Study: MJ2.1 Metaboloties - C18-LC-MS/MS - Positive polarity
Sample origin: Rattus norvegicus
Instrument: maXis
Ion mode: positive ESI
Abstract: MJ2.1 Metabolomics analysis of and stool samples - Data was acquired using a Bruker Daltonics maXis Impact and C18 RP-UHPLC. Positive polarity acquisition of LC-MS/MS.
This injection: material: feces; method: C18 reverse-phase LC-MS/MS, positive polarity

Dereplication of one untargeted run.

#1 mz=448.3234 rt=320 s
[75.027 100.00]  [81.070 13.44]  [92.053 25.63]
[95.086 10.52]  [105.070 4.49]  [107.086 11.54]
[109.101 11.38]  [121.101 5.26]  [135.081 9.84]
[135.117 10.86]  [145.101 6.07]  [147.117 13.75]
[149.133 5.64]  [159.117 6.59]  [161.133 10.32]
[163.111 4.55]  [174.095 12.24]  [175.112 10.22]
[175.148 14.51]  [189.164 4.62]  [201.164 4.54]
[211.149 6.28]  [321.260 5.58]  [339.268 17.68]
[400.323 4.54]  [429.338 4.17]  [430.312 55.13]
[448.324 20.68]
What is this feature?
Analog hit: Met-CDCA | CSCCC(NC(=O)CCC(C)C1CCC2C3C(O)CC4CC(O)CCC4(C)C3CCC12C)C(=O)O | [M+H-H2O]+ | delta -58.0055 | -C2H2O2. Ion formula C27H46NO2S+. The scaffold is a hypothesis.
Peak assignments: 75.027 = C3H7S+; 81.070 = C6H9+; 92.053 = C3H10NS+; 95.086 = C7H11+; 107.086 = C8H11+; 109.101 = C8H13+; 121.101 = C9H13+; 135.117 = C10H15+; 145.101 = C11H13+; 147.117 = C11H15+; 149.133 = C11H17+; 159.117 = C12H15+; 161.133 = C12H17+; 163.111 = C11H15O+; 174.095 = C8H16NOS+; 175.148 = C13H19+; 189.164 = C14H21+; 201.164 = C15H21+; 211.149 = C16H19+; 339.268 = C24H35O+; 430.312 = C27H44NOS+ loss of H2O; 448.324 = C27H46NO2S+ (precursor)

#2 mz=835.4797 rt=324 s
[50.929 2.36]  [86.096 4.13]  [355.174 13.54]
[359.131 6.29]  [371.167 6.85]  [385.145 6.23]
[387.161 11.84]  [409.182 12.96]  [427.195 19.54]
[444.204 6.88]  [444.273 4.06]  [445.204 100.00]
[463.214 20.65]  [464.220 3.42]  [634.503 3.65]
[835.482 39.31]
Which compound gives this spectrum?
Unknown.

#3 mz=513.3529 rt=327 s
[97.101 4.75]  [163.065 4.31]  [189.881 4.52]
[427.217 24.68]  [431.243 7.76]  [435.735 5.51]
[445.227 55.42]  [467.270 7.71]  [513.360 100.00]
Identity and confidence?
Unassigned.
